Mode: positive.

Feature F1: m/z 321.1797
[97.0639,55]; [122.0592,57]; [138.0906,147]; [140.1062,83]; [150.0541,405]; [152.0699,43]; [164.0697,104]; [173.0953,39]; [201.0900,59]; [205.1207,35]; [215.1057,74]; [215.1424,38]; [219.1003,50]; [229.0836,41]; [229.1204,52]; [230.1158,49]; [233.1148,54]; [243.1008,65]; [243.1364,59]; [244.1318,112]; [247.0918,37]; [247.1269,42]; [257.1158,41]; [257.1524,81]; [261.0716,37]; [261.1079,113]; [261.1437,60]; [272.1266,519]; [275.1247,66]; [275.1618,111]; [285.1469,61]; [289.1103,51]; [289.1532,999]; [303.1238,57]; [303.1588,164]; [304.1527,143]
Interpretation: Ion formula probably C17H25N2O4+. Observed at 354 s.
Fragment ions: 97.0639: C6H9O+; 122.0592: C7H8NO+; 138.0906: C8H12NO+; 140.1062: C8H14NO+; 150.0541: C8H8NO2+; 152.0699: C8H10NO2+; 164.0697: C9H10NO2+; 201.0900: C13H13O2+; 215.1057: C14H15O2+; 219.1003: C13H15O3+; 229.0836: C14H13O3+ loss of C3H12N2O; 229.1204: C15H17O2+ loss of C2H8N2O2; 230.1158: C14H16NO2+ loss of C3H9NO2; 233.1148: C14H17O3+ loss of C3H8N2O; 243.1008: C15H15O3+ loss of C2H10N2O; 243.1364: C16H19O2+ loss of CH6N2O2; 244.1318: C15H18NO2+ loss of C2H7NO2; 257.1158: C16H17O3+ loss of CH8N2O; 272.1266: C16H18NO3+ loss of CH7NO; 289.1532: C16H21N2O3+ loss of CH4O; 304.1527: C17H22NO4+ loss of NH3

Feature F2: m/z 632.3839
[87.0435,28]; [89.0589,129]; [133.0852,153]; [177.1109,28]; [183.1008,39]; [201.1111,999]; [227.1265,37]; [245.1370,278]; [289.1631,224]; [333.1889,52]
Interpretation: Likely formula C28H54O14 ([M+NH4]+, ion C28H58NO14+). Observed at 338 s.
Fragment ions: 89.0589: C4H9O2+; 133.0852: C6H13O3+; 201.1111: C10H17O4+; 245.1370: C12H21O5+; 289.1631: C14H25O6+; 333.1889: C16H29O7+
Candidates for C28H54O14 [M+NH4]+, with the chance of each: O=C(CCCCCCC(=O)OCCOCCOCCOCCOCCO)OCCOCCOCCOCCOCCO (in silico), p=13%; O=C(O)CCCCCCC(=O)OCCOCCOCCOCCOCCOCCOCCOCCOCCOCCO (in silico), p=6%; none of these, p=81%

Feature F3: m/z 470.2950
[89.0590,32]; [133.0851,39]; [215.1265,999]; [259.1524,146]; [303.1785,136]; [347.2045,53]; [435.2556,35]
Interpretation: Likely formula C21H40O10 ([M+NH4]+, ion C21H44NO10+). Observed at 344 s.
Fragment ions: 215.1265: C11H19O4+
Candidates for C21H40O10 [M+NH4]+, with the chance of each: O=C(O)CCCCCCCC(=O)OCCOCCOCCOCCOCCOCCO (in silico), p=21%; none of these, p=79%

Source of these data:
Source given for the study: environmental samples
Acquired on: LTQ Orbitrap Elite
Sample: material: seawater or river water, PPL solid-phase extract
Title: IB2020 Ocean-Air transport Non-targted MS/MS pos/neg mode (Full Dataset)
